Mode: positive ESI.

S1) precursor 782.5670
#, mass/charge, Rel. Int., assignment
1, 57.0704, 6, C4H9+
2, 69.0703, 7, C5H9+
3, 71.0859, 8, C5H11+
4, 81.0701, 11, C6H9+
5, 83.0857, 8, C6H11+
6, 86.0966, 52, C5H12N+
7, 95.0856, 9, C7H11+
8, 97.1012, 5, C7H13+
9, 109.1014, 8, C8H13+
10, 125.0002, 3, 
11, 146.9822, 100, C2H5NaO4P+
12, 184.0739, 96, 
13, 185.0772, 3, 
14, 599.5023, 7, 
Result: The ion is C42H82NNaO8P+. Likely class: Glycerophospholipids. (p = 0.95). RT 454 s.

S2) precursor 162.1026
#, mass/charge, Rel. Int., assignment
1, 94.0652, 1, C6H8N+ (loss of C3H4N2)
2, 95.0606, 1, C5H7N2+ (loss of C4H5N)
3, 105.0338, 2, 
4, 121.0764, 4, C7H9N2+ (loss of C2H3N)
5, 122.0716, 11, C6H8N3+ (loss of C3H4)
6, 122.0841, 4, C7H10N2+•
7, 123.0793, 5, C6H9N3+•
8, 135.0920, 3, C8H11N2+ (loss of HCN)
9, 136.0876, 3, C7H10N3+ (loss of C2H2)
10, 140.0823, 4, 
11, 145.0763, 2, C9H9N2+ (loss of NH3)
12, 146.0717, 2, C8H8N3+ (loss of CH4)
13, 162.1027, 100, C9H12N3+ precursor
Result: The ion is C9H12N3+. (p = 1.00). RT 450 s.

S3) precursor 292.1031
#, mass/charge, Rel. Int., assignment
1, 54.0600, 3, 
2, 60.0448, 8, C2H6NO+
3, 90.0998, 3, 
4, 114.0551, 5, C5H8NO2+ (loss of C6H10O6)
5, 121.0287, 22, C7H5O2+ (loss of C4H13NO6)
6, 132.0658, 68, C5H10NO3+ (loss of C6H8O5)
7, 150.0551, 4, 
8, 151.0392, 7, C8H7O3+ (loss of C3H11NO5)
9, 160.0605, 100, C6H10NO4+ (loss of C5H8O4)
10, 167.0340, 16, C8H7O4+ (loss of C3H11NO4)
11, 197.0452, 9, C9H9O5+ (loss of C2H9NO3)
12, 232.9275, 4, 
13, 274.1584, 4, 
14, 278.2452, 4, 
Result: The ion is C11H18NO8+. Likely class: Carboxylic acids and derivatives. (p = 0.99). RT 522 s.

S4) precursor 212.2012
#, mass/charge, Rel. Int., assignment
1, 55.0547, 12, C4H7+ (loss of C9H19NO)
2, 57.0704, 11, C4H9+ (loss of C9H17NO)
3, 60.0449, 29, C2H6NO+ (loss of C11H20)
4, 69.0702, 24, C5H9+ (loss of C8H17NO)
5, 71.0858, 7, C5H11+ (loss of C8H15NO)
6, 83.0857, 54, C6H11+ (loss of C7H15NO)
7, 88.0758, 7, C4H10NO+ (loss of C9H16)
8, 89.0598, 6, 
9, 97.1013, 60, C7H13+ (loss of C6H13NO)
10, 111.1171, 6, C8H15+ (loss of C5H11NO)
11, 153.1639, 20, C11H21+ (loss of C2H5NO)
12, 170.1906, 57, C11H24N+ (loss of C2H2O)
13, 171.1937, 7, 
14, 212.2014, 100, C13H26NO+ precursor
Result: The ion is C13H26NO+. (p = 1.00). RT 459 s.

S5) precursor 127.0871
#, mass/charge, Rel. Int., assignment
1, 59.0608, 62, C2H7N2+ (loss of C4H4O)
2, 69.0338, 29, C4H5O+ (loss of C2H6N2)
3, 82.0653, 51, C5H8N+ (loss of CH3NO)
4, 84.9598, 21, 
5, 85.0070, 22, 
6, 85.0398, 63, C3H5N2O+ (loss of C3H6)
7, 85.0762, 33, C4H9N2+ (loss of C2H2O)
8, 86.0602, 29, C4H8NO+ (loss of C2H3N)
9, 86.0966, 17, 
10, 86.9413, 35, 
11, 100.0758, 25, C5H10NO+ (loss of HCN)
12, 104.9519, 41, 
13, 118.9678, 21, 
14, 127.0870, 100, C6H11N2O+ precursor
Result: The ion is C6H11N2O+. (p = 0.97). RT 469 s.

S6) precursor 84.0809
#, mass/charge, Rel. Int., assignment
1, 53.0027, 7, 
2, 56.0500, 66, C3H6N+ (loss of C2H4)
3, 56.9653, 35, 
4, 71.9523, 20, 
5, 84.0810, 100, C5H10N+ precursor
Result: The ion is C5H10N+. (p = 0.99). RT 479 s.
Chance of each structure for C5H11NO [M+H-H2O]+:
  0.09 N-Butylformamide, CCCCNC=O
  0.05 Pentanamide, CCCCC(N)=O
  0.03 N-Isobutylformamide, CC(C)CNC=O
  0.03 Diethylformamide, CCN(C=O)CC
  0.80 not listed

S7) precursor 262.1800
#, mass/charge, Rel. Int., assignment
1, 57.0704, 7, C4H9+
2, 58.0656, 27, C3H8N+
3, 64.9062, 1, 
4, 66.0707, 1, 
5, 149.0601, 1, C9H9O2+ (loss of C7H15N)
6, 164.1074, 1, 
7, 189.0916, 5, C12H13O2+ (loss of C4H11N)
8, 205.1223, 1, C13H17O2+ (loss of C3H7N)
9, 206.1183, 1, C12H16NO2+ (loss of C4H8)
10, 245.1537, 3, C16H21O2+ (loss of NH3)
11, 262.1803, 100, C16H24NO2+ precursor
Result: The ion is C16H24NO2+. (p = 1.00). RT 448 s.

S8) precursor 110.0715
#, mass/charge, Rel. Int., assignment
1, 68.0499, 1, C4H6N+ (loss of CH2N2)
2, 69.0451, 7, C3H5N2+ (loss of C2H3N)
3, 70.0291, 2, 
4, 70.0655, 8, C4H8N+ (loss of CN2)
5, 83.0605, 3, C4H7N2+ (loss of HCN)
6, 88.0043, 1, 
7, 93.0448, 4, C5H5N2+ (loss of NH3)
8, 97.0097, 1, 
9, 110.0715, 100, C5H8N3+ precursor
Result: The ion is C5H8N3+. (p = 1.00). RT 455 s.

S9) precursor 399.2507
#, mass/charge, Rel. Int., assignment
1, 55.0548, 30, C4H7+
2, 57.0704, 85, C4H9+ from *CCCC
3, 59.0496, 6, C3H7O+
4, 77.9183, 4, 
5, 83.0857, 30, C6H11+
6, 98.9843, 21, H4O4P+
7, 101.0963, 48, C6H13O+ from *CCOCCCC
8, 125.0005, 6, C2H6O4P+
9, 143.0109, 19, C2H8O5P+
10, 199.0737, 100, C6H16O5P+
11, 299.1615, 40, C12H28O6P+ from *OP(=O)(OCCOCCCC)OCCOCCCC
12, 311.2942, 15, 
13, 366.9370, 4, 
14, 381.2571, 4, 
Result: Tri(butoxyethyl)phosphate, CCCCOCCOP(=O)(OCCOCCCC)OCCOCCCC; C18H39O7P, [M+H]+. No standard was run. Likely class: Organic phosphoric acids and derivatives. (p = 0.97). RT 446 s.
Chance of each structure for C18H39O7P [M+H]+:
  0.97 Tri(butoxyethyl)phosphate, CCCCOCCOP(=O)(OCCOCCCC)OCCOCCCC
  0.03 not listed

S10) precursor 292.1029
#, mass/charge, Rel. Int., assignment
1, 60.0449, 11, C2H6NO+
2, 84.9597, 6, 
3, 121.0288, 31, C7H5O2+ (loss of C4H13NO6)
4, 132.0660, 44, C5H10NO3+ (loss of C6H8O5)
5, 151.0393, 6, C8H7O3+ (loss of C3H11NO5)
6, 160.0607, 100, C6H10NO4+ (loss of C5H8O4)
7, 167.0347, 8, C8H7O4+ (loss of C3H11NO4)
8, 196.0618, 6, C9H10NO4+ (loss of C2H8O4)
9, 196.9065, 6, 
10, 216.9796, 6, 
11, 220.9061, 6, 
12, 250.9032, 5, 
13, 270.9073, 6, 
14, 274.0926, 21, C11H16NO7+ (loss of H2O)
Result: The ion is C11H18NO8+. (p = 0.99). RT 489 s.

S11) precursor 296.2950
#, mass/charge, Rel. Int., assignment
1, 55.0547, 17, C4H7+
2, 57.0703, 21, C4H9+
3, 60.0448, 31, C2H6NO+
4, 69.0702, 34, C5H9+
5, 71.0858, 19, C5H11+
6, 83.0857, 40, C6H11+
7, 85.1013, 12, C6H13+
8, 95.0857, 4, C7H11+
9, 97.1013, 30, C7H13+ (loss of C12H25NO)
10, 111.1170, 17, C8H15+ (loss of C11H23NO)
11, 125.1328, 7, C9H17+ (loss of C10H21NO)
12, 254.2842, 37, C17H36N+ (loss of C2H2O)
13, 255.2879, 7, 
14, 296.2949, 100, C19H38NO+ precursor
Result: The ion is C19H38NO+. (p = 1.00). RT 450 s.

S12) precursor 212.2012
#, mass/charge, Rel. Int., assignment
1, 55.0548, 17, C4H7+ (loss of C9H19NO)
2, 57.0703, 8, C4H9+ (loss of C9H17NO)
3, 60.0449, 25, C2H6NO+ (loss of C11H20)
4, 69.0702, 26, C5H9+ (loss of C8H17NO)
5, 71.0858, 7, C5H11+ (loss of C8H15NO)
6, 83.0857, 58, C6H11+ (loss of C7H15NO)
7, 88.0758, 4, C4H10NO+ (loss of C9H16)
8, 97.1013, 54, C7H13+ (loss of C6H13NO)
9, 111.1171, 10, C8H15+ (loss of C5H11NO)
10, 145.0430, 4, 
11, 153.1638, 17, C11H21+ (loss of C2H5NO)
12, 170.1905, 56, C11H24N+ (loss of C2H2O)
13, 171.1941, 10, 
14, 212.2013, 100, C13H26NO+ precursor
Result: The ion is C13H26NO+. (p = 1.00). RT 447 s.

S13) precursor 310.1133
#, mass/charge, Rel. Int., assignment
1, 60.0448, 30, C2H6NO+
2, 103.0391, 23, C4H7O3+
3, 112.0396, 24, C5H6NO2+ (loss of C6H14O7)
4, 121.0287, 100, C7H5O2+ (loss of C4H15NO7)
5, 130.0503, 27, C5H8NO3+ (loss of C6H12O6)
6, 151.0393, 30, C8H7O3+ (loss of C3H13NO6)
7, 167.0341, 71, C8H7O4+ (loss of C3H13NO5)
8, 172.0605, 26, C7H10NO4+ (loss of C4H10O5)
9, 179.0344, 33, C9H7O4+ (loss of C2H13NO5)
10, 197.0450, 45, C9H9O5+ (loss of C2H11NO4)
11, 214.0713, 22, C9H12NO5+ (loss of C2H8O4)
12, 274.0922, 86, C11H16NO7+ (loss of 2 H2O)
13, 275.0956, 26, 
14, 292.1028, 22, C11H18NO8+ (loss of H2O)
Result: [M+H]+ of N-acetylneuraminate (C11H19NO9); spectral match. CC(O)=NC1C(O)CC(O)(C(=O)O)OC1C(O)C(O)CO Ambiguous: Aceneuramic acid (CC(=O)NC(C(O)CC(=O)C(=O)O)C(O)C(O)C(O)CO) fits too. RT 521 s.

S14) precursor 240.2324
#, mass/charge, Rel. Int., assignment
1, 55.0547, 16, C4H7+ (loss of C11H23NO)
2, 57.0703, 9, C4H9+ (loss of C11H21NO)
3, 60.0448, 29, C2H6NO+ (loss of C13H24)
4, 69.0702, 45, C5H9+ (loss of C10H21NO)
5, 83.0857, 24, C6H11+ (loss of C9H19NO)
6, 85.1013, 10, C6H13+ (loss of C9H17NO)
7, 97.1013, 32, C7H13+ (loss of C8H17NO)
8, 111.1170, 25, C8H15+ (loss of C7H15NO)
9, 125.1328, 9, C9H17+ (loss of C6H13NO)
10, 158.9642, 14, 
11, 181.1955, 7, C13H25+ (loss of C2H5NO)
12, 198.2223, 41, C13H28N+ (loss of C2H2O)
13, 199.2256, 7, 
14, 240.2323, 100, C15H30NO+ precursor
Result: The ion is C15H30NO+. (p = 1.00). RT 453 s.

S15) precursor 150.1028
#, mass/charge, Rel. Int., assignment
1, 68.0498, 3, C4H6N+ (loss of C4H6N2)
2, 69.0450, 3, C3H5N2+ (loss of C5H7N)
3, 82.0653, 2, C5H8N+ (loss of C3H4N2)
4, 83.0605, 4, C4H7N2+ (loss of C4H5N)
5, 93.0448, 2, C5H5N2+ (loss of C3H7N)
6, 97.0096, 2, 
7, 109.0763, 27, C6H9N2+ (loss of C2H3N)
8, 110.0603, 8, 
9, 110.0715, 5, C5H8N3+ (loss of C3H4)
10, 110.0841, 15, 
11, 123.0919, 5, C7H11N2+ (loss of HCN)
12, 133.0764, 20, C8H9N2+ (loss of NH3)
13, 134.0717, 10, C7H8N3+ (loss of CH4)
14, 150.1028, 100, C8H12N3+ precursor
Result: The ion is C8H12N3+. (p = 1.00). RT 448 s.

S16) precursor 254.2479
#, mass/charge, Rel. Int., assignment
1, 55.0548, 10, C4H7+ (loss of C12H25NO)
2, 57.0704, 14, C4H9+ (loss of C12H23NO)
3, 60.0449, 23, C2H6NO+ (loss of C14H26)
4, 69.0702, 31, C5H9+ (loss of C11H23NO)
5, 71.0859, 9, C5H11+ (loss of C11H21NO)
6, 83.0857, 31, C6H11+ (loss of C10H21NO)
7, 85.1014, 5, C6H13+ (loss of C10H19NO)
8, 97.1013, 21, C7H13+ (loss of C9H19NO)
9, 111.1171, 14, C8H15+ (loss of C8H17NO)
10, 118.9719, 4, 
11, 125.1329, 7, C9H17+ (loss of C7H15NO)
12, 212.2378, 39, C14H30N+ (loss of C2H2O)
13, 213.2414, 7, 
14, 254.2480, 100, C16H32NO+ precursor
Result: C16H32NO+; most likely C16H31NO as [M+H]+. No structure assigned. (p = 0.82). RT 447 s.

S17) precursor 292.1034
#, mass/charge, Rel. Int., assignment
1, 60.0449, 6, C2H6NO+
2, 88.0394, 4, C3H6NO2+
3, 114.0553, 4, C5H8NO2+ (loss of C6H10O6)
4, 121.0289, 23, C7H5O2+ (loss of C4H13NO6)
5, 132.0660, 61, C5H10NO3+ (loss of C6H8O5)
6, 133.0802, 4, 
7, 134.1647, 4, 
8, 137.9709, 4, 
9, 160.0607, 100, C6H10NO4+ (loss of C5H8O4)
10, 167.0342, 24, C8H7O4+ (loss of C3H11NO4)
11, 172.0612, 5, C7H10NO4+ (loss of C4H8O4)
12, 197.0451, 8, C9H9O5+ (loss of C2H9NO3)
13, 215.8551, 4, 
14, 232.0818, 5, C9H14NO6+ (loss of C2H4O2)
Result: The ion is C11H18NO8+. Likely class: Carboxylic acids and derivatives. (p = 0.99). RT 500 s.

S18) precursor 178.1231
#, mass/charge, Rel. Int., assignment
1, 58.0656, 21, C3H8N+ (loss of C8H8O)
2, 72.9374, 4, 
3, 88.0216, 12, 
4, 90.9477, 5, 
5, 91.0543, 12, C7H7+ (loss of C4H9NO)
6, 113.9641, 7, 
7, 119.0495, 42, C8H7O+ (loss of C3H9N)
8, 120.0529, 5, 
9, 131.9746, 14, 
10, 141.9591, 4, 
11, 149.9852, 4, 
12, 155.9750, 12, 
13, 159.9691, 4, 
14, 178.1230, 100, C11H16NO+ precursor
Result: The ion is C11H16NO+. (p = 0.99). RT 521 s.
Chance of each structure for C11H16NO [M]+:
  0.30 (2-formylphenyl)methyl-trimethylazanium, C[N+](C)(C)Cc1ccccc1C=O
  0.27 (3-formylphenyl)methyl-trimethylazanium, C[N+](C)(C)Cc1cccc(C=O)c1
  0.10 trimethyl(phenacyl)azanium, C[N+](C)(C)CC(=O)c1ccccc1
  0.08 (4-formylphenyl)methyl-trimethylazanium, C[N+](C)(C)Cc1ccc(C=O)cc1
  0.25 not listed

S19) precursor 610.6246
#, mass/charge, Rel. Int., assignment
1, 91.0575, 7, 
2, 281.2954, 33, C18H37N2+
3, 282.2794, 100, C18H36NO+
4, 283.2827, 18, 
5, 299.3059, 24, C18H39N2O+
6, 300.3095, 5, 
7, 309.3267, 35, C20H41N2+
8, 310.3108, 93, C20H40NO+
9, 311.3142, 19, 
10, 327.3372, 21, C20H43N2O+
11, 328.3409, 4, 
12, 355.0703, 5, 
13, 565.5671, 17, C36H73N2O2+ (loss of C2H7N)
14, 566.5700, 8, 
Result: The ion is C38H80N3O2+. Another ion of the same compound would help confirm this. (p = 0.96). RT 447 s.

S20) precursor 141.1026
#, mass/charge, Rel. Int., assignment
1, 55.0548, 7, C4H7+ (loss of C3H6N2O)
2, 58.0656, 14, C3H8N+ (loss of C4H5NO)
3, 59.0609, 62, C2H7N2+ (loss of C5H6O)
4, 60.0448, 14, C2H6NO+ (loss of C5H7N)
5, 82.0654, 14, C5H8N+ (loss of C2H5NO)
6, 83.0494, 17, C5H7O+ (loss of C2H6N2)
7, 84.0810, 6, C5H10N+ (loss of C2H3NO)
8, 99.0918, 68, C5H11N2+ (loss of C2H2O)
9, 100.0757, 14, C5H10NO+ (loss of C2H3N)
10, 100.0951, 7, 
11, 100.1123, 13, 
12, 101.0711, 22, C4H9N2O+ (loss of C3H4)
13, 123.0920, 6, C7H11N2+ (loss of H2O)
14, 141.1027, 100, C7H13N2O+ precursor
Result: The ion is C7H13N2O+. (p = 1.00). RT 452 s.

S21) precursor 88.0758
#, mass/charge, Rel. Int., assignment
1, 53.0392, 4, C4H5+ (loss of H2O + NH3)
2, 55.0548, 10, 
3, 56.9653, 6, 
4, 60.0449, 6, C2H6NO+ (loss of C2H4)
5, 61.0289, 23, 
6, 70.0655, 97, C4H8N+ (loss of H2O)
7, 71.0495, 12, C4H7O+ (loss of NH3)
8, 71.0689, 5, 
9, 72.0448, 1, 
10, 72.0811, 25, 
11, 79.0182, 1, 
12, 88.0759, 100, C4H10NO+ precursor
Result: C4H10NO+; most likely C4H9NO as [M+H]+. No structure assigned. (p = 0.94). RT 493 s.
Chance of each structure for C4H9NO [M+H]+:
  0.25 Isobutyramide, CC(C)C(N)=O
  0.05 3-aminobutan-2-one, CC(=O)C(C)N
  0.70 not listed

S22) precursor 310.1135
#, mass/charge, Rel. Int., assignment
1, 60.0449, 28, C2H6NO+
2, 112.0397, 34, C5H6NO2+ (loss of C6H14O7)
3, 121.0288, 100, C7H5O2+ (loss of C4H15NO7)
4, 130.0503, 19, C5H8NO3+ (loss of C6H12O6)
5, 151.0391, 17, C8H7O3+ (loss of C3H13NO6)
6, 154.0501, 18, C7H8NO3+ (loss of C4H12O6)
7, 167.0341, 72, C8H7O4+ (loss of C3H13NO5)
8, 172.0608, 19, C7H10NO4+ (loss of C4H10O5)
9, 179.0344, 26, C9H7O4+ (loss of C2H13NO5)
10, 196.0612, 24, C9H10NO4+ (loss of C2H10O5)
11, 197.0454, 40, C9H9O5+ (loss of C2H11NO4)
12, 214.0717, 28, C9H12NO5+ (loss of C2H8O4)
13, 232.0816, 27, C9H14NO6+ (loss of C2H6O3)
14, 274.0923, 86, C11H16NO7+ (loss of 2 H2O)
Result: Putatively N-acetylneuraminate (C11H19NO9, [M+H]+): CC(O)=NC1C(O)CC(O)(C(=O)O)OC1C(O)C(O)CO Ambiguous: Aceneuramic acid (CC(=O)NC(C(O)CC(=O)C(=O)O)C(O)C(O)C(O)CO) fits too. RT 511 s.

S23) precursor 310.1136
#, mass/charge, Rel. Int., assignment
1, 60.0449, 29, C2H6NO+
2, 112.0396, 29, C5H6NO2+ (loss of C6H14O7)
3, 121.0288, 100, C7H5O2+ (loss of C4H15NO7)
4, 130.0504, 19, C5H8NO3+ (loss of C6H12O6)
5, 150.0555, 22, C8H8NO2+ (loss of C3H12O7)
6, 151.0393, 32, C8H7O3+ (loss of C3H13NO6)
7, 154.0502, 20, C7H8NO3+ (loss of C4H12O6)
8, 166.0505, 12, C8H8NO3+ (loss of C3H12O6)
9, 167.0343, 65, C8H7O4+ (loss of C3H13NO5)
10, 179.0344, 31, C9H7O4+ (loss of C2H13NO5)
11, 197.0453, 53, C9H9O5+ (loss of C2H11NO4)
12, 214.0715, 20, C9H12NO5+ (loss of C2H8O4)
13, 232.0820, 18, C9H14NO6+ (loss of C2H6O3)
14, 274.0925, 94, C11H16NO7+ (loss of 2 H2O)
Result: C11H19NO9, seen as [M+H]+. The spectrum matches N-acetylneuraminate, OC(C(O)CO)C1OC(O)(C(=O)O)CC(O)C1N=C(C)O (MSI level 2). Alternative with the same formula: Aceneuramic acid (CC(=O)NC(C(O)CC(=O)C(=O)O)C(O)C(O)C(O)CO). RT 490 s.

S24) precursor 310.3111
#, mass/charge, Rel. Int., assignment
1, 55.0547, 12, C4H7+
2, 57.0704, 18, C4H9+
3, 60.0449, 27, C2H6NO+
4, 69.0702, 25, C5H9+
5, 71.0859, 15, C5H11+
6, 83.0857, 29, C6H11+
7, 85.1013, 12, C6H13+
8, 90.9767, 4, 
9, 97.1013, 25, C7H13+
10, 111.1171, 14, C8H15+ (loss of C12H25NO)
11, 125.1328, 5, C9H17+ (loss of C11H23NO)
12, 268.2999, 26, C18H38N+ (loss of C2H2O)
13, 270.3158, 11, 
14, 310.3106, 100, C20H40NO+ precursor
Result: The ion is C20H40NO+. Possibly formed in the source. (p = 1.00). RT 461 s.

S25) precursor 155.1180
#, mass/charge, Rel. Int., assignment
1, 55.0548, 16, C4H7+ (loss of C4H8N2O)
2, 58.0656, 59, C3H8N+ (loss of C5H7NO)
3, 59.0608, 55, C2H7N2+ (loss of C6H8O)
4, 72.0811, 17, C4H10N+ (loss of C4H5NO)
5, 95.0605, 16, C5H7N2+ (loss of C3H8O)
6, 96.0809, 29, C6H10N+ (loss of C2H5NO)
7, 97.0650, 24, C6H9O+ (loss of C2H6N2)
8, 109.0762, 82, C6H9N2+ (loss of C2H6O)
9, 113.0712, 22, C5H9N2O+ (loss of C3H6)
10, 113.0825, 16, 
11, 113.1076, 86, C6H13N2+ (loss of C2H2O)
12, 114.0665, 20, 
13, 114.0917, 41, C6H12NO+ (loss of C2H3N)
14, 155.1182, 100, C8H15N2O+ precursor
Result: The ion is C8H15N2O+. (p = 0.99). RT 450 s.

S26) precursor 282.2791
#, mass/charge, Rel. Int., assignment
1, 55.0548, 12, C4H7+
2, 57.0704, 12, C4H9+
3, 60.0449, 18, C2H6NO+
4, 69.0702, 30, C5H9+
5, 71.0858, 11, C5H11+
6, 83.0857, 29, C6H11+ (loss of C12H25NO)
7, 85.1013, 8, C6H13+ (loss of C12H23NO)
8, 97.1013, 20, C7H13+ (loss of C11H23NO)
9, 111.1171, 8, C8H15+ (loss of C10H21NO)
10, 125.1329, 5, C9H17+ (loss of C9H19NO)
11, 139.1487, 2, C10H19+ (loss of C8H17NO)
12, 240.2687, 31, C16H34N+ (loss of C2H2O)
13, 241.2721, 5, 
14, 282.2793, 100, C18H36NO+ precursor
Result: The ion is C18H36NO+. Possibly formed in the source. (p = 1.00). RT 458 s.

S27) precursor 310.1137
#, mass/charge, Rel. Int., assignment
1, 60.0449, 20, C2H6NO+
2, 112.0395, 16, C5H6NO2+ (loss of C6H14O7)
3, 121.0288, 100, C7H5O2+ (loss of C4H15NO7)
4, 130.0504, 23, C5H8NO3+ (loss of C6H12O6)
5, 151.0394, 22, C8H7O3+ (loss of C3H13NO6)
6, 167.0342, 46, C8H7O4+ (loss of C3H13NO5)
7, 172.0606, 21, C7H10NO4+ (loss of C4H10O5)
8, 179.0343, 18, C9H7O4+ (loss of C2H13NO5)
9, 196.0610, 17, C9H10NO4+ (loss of C2H10O5)
10, 197.0454, 29, C9H9O5+ (loss of C2H11NO4)
11, 215.0557, 17, C9H11O6+ (loss of C2H9NO3)
12, 232.0818, 17, C9H14NO6+ (loss of C2H6O3)
13, 274.0924, 74, C11H16NO7+ (loss of 2 H2O)
14, 292.1027, 22, C11H18NO8+ (loss of H2O)
Result: [M+H]+, C11H19NO9, O1C(C(O)C(O)CO)C(N=C(C)O)C(O)CC1(O)C(=O)O, N-acetylneuraminate [level 2] Could also be Aceneuramic acid (CC(=O)NC(C(O)CC(=O)C(=O)O)C(O)C(O)C(O)CO). RT 500 s.

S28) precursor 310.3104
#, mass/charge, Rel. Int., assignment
1, 55.0547, 10, C4H7+
2, 57.0704, 20, C4H9+
3, 60.0449, 28, C2H6NO+
4, 69.0702, 28, C5H9+
5, 71.0858, 16, C5H11+
6, 83.0857, 28, C6H11+
7, 85.1014, 9, C6H13+
8, 90.9767, 10, 
9, 97.1013, 21, C7H13+
10, 107.9670, 5, 
11, 111.1171, 15, C8H15+ (loss of C12H25NO)
12, 268.2999, 29, C18H38N+ (loss of C2H2O)
13, 270.3160, 15, 
14, 310.3107, 100, C20H40NO+ precursor
Result: The ion is C20H40NO+. Possibly formed in the source. (p = 1.00). RT 449 s.

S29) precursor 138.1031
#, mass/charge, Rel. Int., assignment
1, 56.0500, 2, C3H6N+ (loss of C4H6N2)
2, 57.0453, 2, C2H5N2+ (loss of C5H7N)
3, 70.0655, 1, C4H8N+ (loss of C3H4N2)
4, 80.0497, 2, C5H6N+ (loss of C2H6N2)
5, 97.0762, 11, C5H9N2+ (loss of C2H3N)
6, 98.0602, 3, 
7, 98.0966, 2, C6H12N+ (loss of CN2)
8, 110.0715, 2, C5H8N3+ (loss of C2H4)
9, 111.0556, 2, 
10, 111.0919, 2, C6H11N2+ (loss of HCN)
11, 121.0401, 2, 
12, 121.0764, 10, C7H9N2+ (loss of NH3)
13, 122.0717, 1, C6H8N3+ (loss of CH4)
14, 138.1031, 100, C7H12N3+ precursor
Result: The ion is C7H12N3+. (p = 1.00). RT 452 s.

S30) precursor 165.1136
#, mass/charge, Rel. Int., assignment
1, 59.0608, 14, C2H7N2+ (loss of C6H6N2)
2, 67.0294, 2, 
3, 83.0605, 36, C4H7N2+ (loss of C4H6N2)
4, 107.0606, 7, C6H7N2+ (loss of C2H6N2)
5, 123.0920, 5, C7H11N2+ (loss of CH2N2)
6, 124.0873, 100, C6H10N3+ (loss of C2H3N)
7, 125.0714, 12, 
8, 125.0826, 52, C5H9N4+ (loss of C3H4)
9, 147.0920, 2, 
10, 148.0873, 23, C8H10N3+ (loss of NH3)
11, 149.0713, 5, 
12, 149.0825, 10, C7H9N4+ (loss of CH4)
13, 149.0905, 2, 
14, 165.1138, 36, C8H13N4+ precursor
Result: The ion is C8H13N4+. (p = 1.00). RT 458 s.

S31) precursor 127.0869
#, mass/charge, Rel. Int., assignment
1, 58.0656, 14, C3H8N+ (loss of C3H3NO)
2, 59.0608, 68, C2H7N2+ (loss of C4H4O)
3, 60.0448, 7, C2H6NO+ (loss of C4H5N)
4, 68.0498, 5, C4H6N+ (loss of C2H5NO)
5, 69.0338, 30, C4H5O+ (loss of C2H6N2)
6, 81.0449, 3, C4H5N2+ (loss of C2H6O)
7, 85.0398, 8, C3H5N2O+ (loss of C3H6)
8, 85.0761, 36, C4H9N2+ (loss of C2H2O)
9, 86.0602, 14, C4H8NO+ (loss of C2H3N)
10, 86.0965, 4, 
11, 99.0918, 10, C5H11N2+ (loss of CO)
12, 109.0763, 5, C6H9N2+ (loss of H2O)
13, 110.0603, 5, C6H8NO+ (loss of NH3)
14, 127.0869, 100, C6H11N2O+ precursor
Result: C6H11N2O+; most likely C6H10N2O as [M+H]+. No structure assigned. (p = 0.91). RT 456 s.
Chance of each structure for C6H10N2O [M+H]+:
  0.45 2,4-dimethyl-4,5-dihydro-1H-pyrimidin-6-one, CC1=NC(C)CC(=O)N1
  0.06 2-methyl-1,4,5,6-tetrahydro-1,3-diazepin-7-one, CC1=NCCCC(=O)N1
  0.49 not listed

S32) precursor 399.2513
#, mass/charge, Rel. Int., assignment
1, 55.0547, 29, C4H7+
2, 57.0704, 70, C4H9+ from *CCCC
3, 73.0288, 4, 
4, 83.0857, 41, C6H11+
5, 89.0598, 5, C4H9O2+
6, 95.0856, 5, C7H11+
7, 98.9843, 8, H4O4P+
8, 100.1097, 4, 
9, 101.0964, 49, C6H13O+ from *CCOCCCC
10, 143.0108, 19, C2H8O5P+
11, 199.0737, 100, C6H16O5P+
12, 299.1623, 33, C12H28O6P+ from *OP(=O)(OCCOCCCC)OCCOCCCC
13, 311.2945, 19, 
14, 370.6694, 4, 
Result: Tri(butoxyethyl)phosphate, CCCCOCCOP(=O)(OCCOCCCC)OCCOCCCC; C18H39O7P, [M+H]+. No standard was run. (p = 0.96). RT 457 s.
Chance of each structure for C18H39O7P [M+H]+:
  0.96 Tri(butoxyethyl)phosphate, CCCCOCCOP(=O)(OCCOCCCC)OCCOCCCC
  0.04 not listed

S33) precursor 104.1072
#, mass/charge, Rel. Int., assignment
1, 58.0656, 21, C3H8N+ dimethyliminium
2, 60.0813, 16, C3H10N+ protonated trimethylamine
3, 86.0602, 1, 
4, 104.1072, 100, C5H14NO+ precursor
Result: Choline, C[N+](C)(C)CCO; C5H14NO, [M]+. No standard was run. (p = 0.92). RT 498 s.
Chance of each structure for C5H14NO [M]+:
  0.92 Choline, C[N+](C)(C)CCO
  0.08 not listed

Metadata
Source: Mus musculus
Instrument: Q Exactive
Study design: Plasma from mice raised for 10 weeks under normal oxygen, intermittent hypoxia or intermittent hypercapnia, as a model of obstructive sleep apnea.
Sample: time: 10 weeks; material: blood plasma
Title: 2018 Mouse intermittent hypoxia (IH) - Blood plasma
Keywords: intermittent hypoxia, Blood plasma
